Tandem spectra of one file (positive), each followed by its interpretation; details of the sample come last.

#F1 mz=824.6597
strong (>30%): 644.5956 806.6477 [C48H88NO8+ (loss of H2O)]
medium (5-30%): 184.0731 [C9H12O4+•] 264.2679 [C18H34N+] 614.5850 626.5895 [C42H76NO2+] 662.6064 [C42H80NO4+]
weak (<5%): 628.5956 789.6486 807.6608
Assignment: Ion C48H90NO9+, likely [M+H]+ of C48H89NO9; structure open. Class: Sphingolipids. (p = 0.98). Retention time: 7.1 min.

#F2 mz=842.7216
strong (>30%): 545.4575 [C35H61O4+] 547.4737 [C35H63O4+] 571.4725 [C37H63O4+] 825.6972 [C53H93O6+ (loss of NH3)] 842.7209 [precursor]
medium (5-30%): 543.4413 [C35H59O4+] 573.4882 [C37H65O4+] 597.4879 [C39H65O4+] 599.5040 [C39H67O4+] 807.6877 [C53H91O5+ (loss of H2O + NH3)]
Assignment: triacylglycerol; TG 50:5; C53H92O6; [M+NH4]+. Retention time: 9.7 min.

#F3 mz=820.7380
strong (>30%): 521.4576 [C33H61O4+] 523.4724 [C33H63O4+] 547.4719 [C35H63O4+] 549.4876 [C35H65O4+] 575.5035 [C37H67O4+] 820.7388 [precursor]
medium (5-30%): 577.5192 [C37H69O4+] 803.7150 [C51H95O6+ (loss of NH3)]
weak (<5%): 263.2381 [C18H31O+] 551.5054 [C35H67O4+]
Assignment: [M+NH4]+ of TG 48:2, C51H94O6 (rule-based lipid annotation). Retention time: 10.1 min.

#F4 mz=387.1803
strong (>30%): 105.0711 [C8H9+] 387.1810 [precursor]
medium (5-30%): 121.0653 [C8H9O+] 267.1248 [C14H19O5+]
weak (<5%): 77.0396 79.0554 103.0551 119.0487 281.1034 369.1696
Assignment: Ion C22H27O6+, likely [M+H]+ of C22H26O6; structure open. (p = 0.91). Retention time: 0.4 min.
Chance of each structure for C22H26O6 [M+H]+: Cc1ccc(C2OC3COC(c4ccc(C)cc4)OC3C(C(O)CO)O2)cc1: 0.51; Cc1ccc(C2OCC(C3OC(c4ccc(C)cc4)OC3C(O)CO)O2)cc1: 0.05; Cc1ccc(C2OCC(C(O)C(O)C3COC(c4ccc(C)cc4)O3)O2)cc1: 0.04; other: 0.40

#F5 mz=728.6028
strong (>30%): 264.2690 [C18H34N+] 548.5402 [C36H70NO2+] 710.5920 [C42H80NO7+ (loss of H2O)]
medium (5-30%): 252.2693 [C17H34N+] 282.2798 [C18H36NO+] 530.5301 [C36H68NO+] 566.5513 [C36H72NO3+] 728.6005 [precursor]
weak (<5%): 518.5306 [C35H68NO+] 532.5457 [C36H70NO+]
Assignment: HexCer 18:1;O2/18:0, C42H81NO8, [M+H]+; hexosylceramide by its class-specific fragments. Retention time: 6.7 min.

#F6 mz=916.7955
strong (>30%): 617.5143 [C39H69O5+] 916.7938 [precursor]
medium (5-30%): 603.5345 [C39H71O4+] 605.5451 615.4973 [C39H67O5+] 858.6926 881.7635 [C57H101O6+ (loss of H2O + NH3)] 899.7661 [C57H103O7+ (loss of NH3)]
weak (<5%): 599.4991 601.5168 [C39H69O4+]
Assignment: Ion C57H106NO7+, likely [M+NH4]+ of C57H102O7; structure open. Class: Glycerolipids. (p = 0.97). Retention time: 9.8 min.

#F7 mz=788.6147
strong (>30%): 788.6153 [precursor]
medium (5-30%): 184.0740 [C5H15NO4P+] 599.5078 603.5335 [C39H71O4+] 728.4113
weak (<5%): 397.2968 625.3203 729.4746 730.5162 770.6060 [C44H85NO7P+ (loss of H2O)]
Assignment: Fragments are those of a phosphatidylcholine. Mass fits PC 36:1, C44H86NO8P, as [M+H]+. Retention time: 5.2 min.

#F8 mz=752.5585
strong (>30%): 361.2743 [C23H37O3+] 392.2934 752.5577 [precursor]
medium (5-30%): 484.2818 [C25H43NO6P+] 611.5394 [C41H71O3+]
weak (<5%): 203.1794 [C15H23+] 269.2266 294.3154 [C20H40N+] 307.3001 [C21H39O+] 734.5488 [C43H77NO6P+ (loss of H2O)]
Assignment: [M+H]+ of PE O-38:5, C43H78NO7P. (p = 0.99). Retention time: 7.4 min.

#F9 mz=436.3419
strong (>30%): 149.0227 [C8H5O3+] 391.2861 [C24H39O4+ (loss of C2H7N)] 436.3427 [precursor]
medium (5-30%): 167.0338 [C8H7O4+] 279.1581 [C16H23O4+]
weak (<5%): 71.0856 [C5H11+] 261.1496 327.0345 401.3484 419.3780
Assignment: Ion C26H46NO4+, likely [M+NH4]+ of C26H42O4; structure open. Class: Benzene and substituted derivatives. (p = 0.94). Retention time: 3.4 min.

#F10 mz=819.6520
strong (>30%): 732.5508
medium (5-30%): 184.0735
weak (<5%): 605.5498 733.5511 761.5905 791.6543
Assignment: Not annotated. Retention time: 6.2 min.

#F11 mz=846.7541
strong (>30%): 547.4706 [C35H63O4+] 549.4856 [C35H65O4+] 573.4855 [C37H65O4+] 575.5005 [C37H67O4+] 601.5173 [C39H69O4+] 829.7265 [C53H97O6+ (loss of NH3)] 846.7515 [precursor]
medium (5-30%): 263.2373 [C18H31O+] 551.5046 [C35H67O4+] 577.5156
Assignment: Lipid: TG 50:3 (C53H96O6, [M+NH4]+). Sum composition; the individual chains are not resolved. Retention time: 10.2 min.

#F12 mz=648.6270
strong (>30%): 264.2690 [C18H34N+] 630.6177 [C42H80NO2+ (loss of H2O)]
medium (5-30%): 282.2780 [C18H36NO+] 612.6052 [C42H78NO+ (loss of 2 H2O)] 648.6261 [precursor]
weak (<5%): 252.2695 262.2532 600.6091
Assignment: [M+H]+ of Cer 18:1;O2/24:1, C42H81NO3 (rule-based lipid annotation). Retention time: 7.9 min.

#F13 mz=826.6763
strong (>30%): 628.6029 [C42H78NO2+] 646.6127 [C42H80NO3+] 808.6644 [C48H90NO8+ (loss of H2O)] 826.6758 [precursor]
medium (5-30%): 264.2697 [C18H34N+] 616.6036 [C41H78NO2+] 664.6227 [C42H82NO4+]
weak (<5%): 184.0728 252.2698 630.6179 [C42H80NO2+]
Assignment: Ion C48H92NO9+, likely [M+H]+ of C48H91NO9; structure open. (p = 0.99). Retention time: 7.6 min.

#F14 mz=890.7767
strong (>30%): 573.4886 [C37H65O4+] 601.5195 [C39H69O4+] 855.7430 [C55H99O6+ (loss of H2O + NH3)] 890.7803 [precursor]
medium (5-30%): 575.5043 [C37H67O4+] 577.5161 [C37H69O4+] 591.4965 [C37H67O5+] 599.5026 603.5341 [C39H71O4+] 873.7549 [C55H101O7+ (loss of NH3)]
Assignment: Ion C55H104NO7+, likely [M+NH4]+ of C55H100O7; structure open. Class: Glycerolipids. (p = 0.98). Retention time: 9.2 min.

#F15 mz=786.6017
strong (>30%): 786.6010 [precursor]
medium (5-30%): 184.0737 [C5H15NO4P+]
weak (<5%): 86.0981 125.0005 [C2H6O4P+] 524.3721 [C26H55NO7P+] 603.5359 784.0937
Assignment: phosphatidylcholine; PC 36:2; C44H84NO8P; [M+H]+. Sum composition; the individual chains are not resolved. Retention time: 7.1 min.

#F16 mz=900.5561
strong (>30%): 623.5010
medium (5-30%): 840.4565 883.5352 [C47H80O13P+ (loss of NH3)] 900.5621 [precursor]
weak (<5%): 337.2694 601.5266 603.5210 697.5114 813.4651 883.4933
Assignment: PI 38:6, C47H79O13P, [M+NH4]+; phosphatidylinositol by its class-specific fragments. Only the total of carbons and double bonds is known. Retention time: 4.8 min.

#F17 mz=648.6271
strong (>30%): 264.2695 [C18H34N+] 630.6188 [C42H80NO2+ (loss of H2O)]
medium (5-30%): 282.2802 [C18H36NO+] 612.6060 [C42H78NO+ (loss of 2 H2O)] 648.6268 [precursor]
weak (<5%): 252.2690 361.2754 600.6103 613.5540 631.5701
Assignment: Level 3: Cer 18:1;O2/24:1 | C42H81NO3 | [M+H]+. Double-bond positions are not determined. Retention time: 8.5 min.

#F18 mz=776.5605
strong (>30%): 184.0741 [C5H15NO4P+] 385.2751 [C25H37O3+] 392.2940 579.5268 635.5410 [C43H71O3+]
medium (5-30%): 313.2749 [C19H37O3+] 314.2787 340.2948 578.5237 597.5378
Assignment: The ion is C45H79NO7P+. Class: Glycerophospholipids. (p = 0.98). Retention time: 7.1 min.

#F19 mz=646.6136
strong (>30%): 264.2702 [C18H34N+] 646.6101 [precursor]
medium (5-30%): 252.2679 [C17H34N+] 616.6023 [C41H78NO2+ (loss of CH2O)] 628.5999 [C42H78NO2+ (loss of H2O)]
weak (<5%): 262.2592 282.2807 [C18H36NO+] 290.2907 382.3794 644.5644
Assignment: Lipid: Cer 18:1;O2/24:2 (C42H79NO3, [M+H]+). Retention time: 7.7 min.

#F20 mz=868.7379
strong (>30%): 571.4706 [C37H63O4+] 573.4860 [C37H65O4+] 597.4860 [C39H65O4+] 851.7088 [C55H95O6+ (loss of NH3)] 868.7352 [precursor]
medium (5-30%): 261.2220 [C18H29O+] 569.4562 [C37H61O4+] 575.5020 [C37H67O4+] 599.5013 [C39H67O4+] 833.7003 [C55H93O5+ (loss of H2O + NH3)]
Assignment: triacylglycerol; TG 52:6; C55H94O6; [M+NH4]+. Retention time: 9.8 min.

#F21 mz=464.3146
strong (>30%): 464.3125 [precursor]
medium (5-30%): 292.3009 [C20H38N+] 310.3095 [C20H40NO+] 446.3032 [C23H45NO5P+ (loss of H2O)]
weak (<5%): 142.0224 173.0212 [C3H10O6P+] 390.2827 403.2079 404.2108 421.2701 [C21H42O6P+ (loss of C2H5N)]
Assignment: [M+H]+ of LPE O-18:2, C23H46NO6P. (p = 0.92). Retention time: 2.4 min.

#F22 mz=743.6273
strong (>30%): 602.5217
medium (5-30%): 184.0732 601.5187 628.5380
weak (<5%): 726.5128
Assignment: No confident match or formula. Retention time: 6.4 min.

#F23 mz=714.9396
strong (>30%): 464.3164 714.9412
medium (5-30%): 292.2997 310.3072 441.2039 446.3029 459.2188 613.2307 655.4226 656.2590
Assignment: Not annotated. Retention time: 2.2 min.

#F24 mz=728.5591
strong (>30%): 339.2888 [C21H39O3+] 390.2758 [C20H41NO4P+] 587.5378 [C39H71O3+] 728.5564 [precursor]
medium (5-30%): 265.2530 [C18H33O+] 292.3001 [C20H38N+] 305.2845 [C21H37O+] 462.2975 [C23H45NO6P+] 464.3140 [C23H47NO6P+] 710.5474 [C41H77NO6P+ (loss of H2O)]
Assignment: The ion is C41H79NO7P+. Class: Glycerophospholipids. (p = 1.00). Retention time: 7.3 min.

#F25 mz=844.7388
strong (>30%): 545.4545 [C35H61O4+] 547.4690 549.4849 [C35H65O4+] 571.4689 573.4840 575.4999 599.5003 [C39H67O4+] 827.7078 844.7318 [precursor]
medium (5-30%): 601.5164 [C39H69O4+]
Assignment: [M+NH4]+ of TG 50:4, C53H94O6 (rule-based lipid annotation). Only the total of carbons and double bonds is known. Retention time: 10.0 min.

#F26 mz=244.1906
strong (>30%): 143.0556 226.1822 [C13H24NO2+ (loss of H2O)] 227.1635 [C13H23O3+ (loss of NH3)] 244.1906 [precursor]
medium (5-30%): 82.9998 101.0093 163.1481 [C12H19+ (loss of CH7NO3)] 173.1321 [C13H17+ (loss of H9NO3)] 184.0837 208.1699 [C13H22NO+ (loss of 2 H2O)]
Assignment: The ion is C13H26NO3+. (p = 1.00). Retention time: 3.0 min.
Chance of each structure for C13H25NO3 [M+H]+: 13-amino-13-oxotridecanoic acid, NC(=O)CCCCCCCCCCCC(=O)O (in silico): 0.11; other: 0.89

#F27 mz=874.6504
strong (>30%): 689.6428 [C45H85O4+] 874.6505 [precursor]
medium (5-30%): 575.5035 [C37H67O4+] 577.5161 [C37H69O4+] 601.5180 [C39H69O4+] 603.5319
weak (<5%): 265.2508 352.2810 688.6344 857.7498
Assignment: [M+H]+ of PS 42:1, C48H92NO10P (rule-based lipid annotation). Sum composition; the individual chains are not resolved. Retention time: 18.0 min.

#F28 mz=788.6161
strong (>30%): 788.6093 [precursor]
medium (5-30%): 184.0743 [C5H15NO4P+] 603.5322 [C39H71O4+] 708.5764 770.6072 [C44H85NO7P+ (loss of H2O)]
weak (<5%): 262.2515 590.5405 599.5015 608.5579 728.4238
Assignment: Fragments are those of a phosphatidylcholine. Mass fits PC 36:1, C44H86NO8P, as [M+H]+. Sum composition; the individual chains are not resolved. Retention time: 5.0 min.

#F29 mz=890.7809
strong (>30%): 591.4985 [C37H67O5+] 890.7701
medium (5-30%): 575.5046 [C37H67O4+] 577.5184 [C37H69O4+] 593.5145 [C37H69O5+] 603.5347 [C39H71O4+] 617.5135 [C39H69O5+] 619.5292 [C39H71O5+] 873.7438
weak (<5%): 595.4741
Assignment: The ion is C55H104NO7+. Class: Glycerolipids. (p = 0.99). Retention time: 9.4 min.

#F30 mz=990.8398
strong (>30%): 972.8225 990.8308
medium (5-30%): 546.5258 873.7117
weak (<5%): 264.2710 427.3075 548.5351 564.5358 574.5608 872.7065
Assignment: Unknown. Retention time: 9.1 min.

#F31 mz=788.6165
strong (>30%): 788.6144 [precursor]
medium (5-30%): 184.0740 [C5H15NO4P+] 786.1012
weak (<5%): 86.0988 125.0011 [C2H6O4P+] 184.8583 184.9627 185.1690 524.3718 [C26H55NO7P+] 605.5505
Assignment: [M+H]+ of PC 36:1, C44H86NO8P (rule-based lipid annotation). Retention time: 7.3 min.

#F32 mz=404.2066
strong (>30%): 105.0713 121.0658 [C8H9O+] 387.1811 [C22H27O6+ (loss of NH3)] 404.2077 [precursor]
medium (5-30%): 93.0712 [C7H9+] 129.0553 [C6H9O3+] 147.0660 [C6H11O4+] 267.1232 [C14H19O5+] 281.1016 [C14H17O6+] 369.1708 [C22H25O5+ (loss of H2O + NH3)]
Assignment: Ion C22H30NO6+, likely [M+NH4]+ of C22H26O6; structure open. (p = 0.99). Retention time: 0.5 min.
Chance of each structure for C22H26O6 [M+NH4]+: Cc1ccc(C2OC3COC(c4ccc(C)cc4)OC3C(C(O)CO)O2)cc1: 0.47; Cc1cccc(C2OC3COC(c4cccc(C)c4)OC3C(C(O)CO)O2)c1: 0.06; Cc1ccccc1C1OC2COC(c3ccccc3C)OC2C(C(O)CO)O1: 0.05; Cc1ccc(C2OCC(C3OC(c4ccc(C)cc4)OC3C(O)CO)O2)cc1: 0.04; other: 0.38

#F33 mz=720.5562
strong (>30%): 184.0734 [C5H15NO4P+] 285.2430 [C17H33O3+] 313.2747 [C19H37O3+] 523.4719 [C33H63O4+] 720.5527 [precursor]
medium (5-30%): 541.4821 [C33H65O5+]
weak (<5%): 579.5317 605.5421 703.5321 [C39H76O8P+ (loss of NH3)] 718.2557
Assignment: [M+H]+ of PC 31:0, C39H78NO8P (rule-based lipid annotation). Sum composition; the individual chains are not resolved. Retention time: 6.4 min.

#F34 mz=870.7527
strong (>30%): 573.4868 [C37H65O4+] 575.5026 [C37H67O4+] 597.4872 [C39H65O4+] 599.5027 [C39H67O4+] 853.7266 [C55H97O6+ (loss of NH3)] 870.7503 [precursor]
medium (5-30%): 549.4888 [C35H65O4+] 571.4722 [C37H63O4+] 577.5192 [C37H69O4+] 601.5186 [C39H69O4+]
Assignment: Level 3: TG 52:5 | C55H96O6 | [M+NH4]+. Retention time: 10.0 min.

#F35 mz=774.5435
strong (>30%): 385.2739 774.5417 [precursor]
medium (5-30%): 390.2768 [C20H41NO4P+] 633.5214
weak (<5%): 184.0739 292.2979 305.2856 339.2891 [C21H39O3+] 508.2833 [C27H43NO6P+] 756.5298
Assignment: Ion C45H77NO7P+, likely [M+H]+ of C45H76NO7P; structure open. Class: Glycerophospholipids. (p = 1.00). Retention time: 6.7 min.

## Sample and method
Organism or sample type: Mus musculus
Sample metadata: genotype: db/m; material: sciatic nerve; health: control; enos background: +/+
Study: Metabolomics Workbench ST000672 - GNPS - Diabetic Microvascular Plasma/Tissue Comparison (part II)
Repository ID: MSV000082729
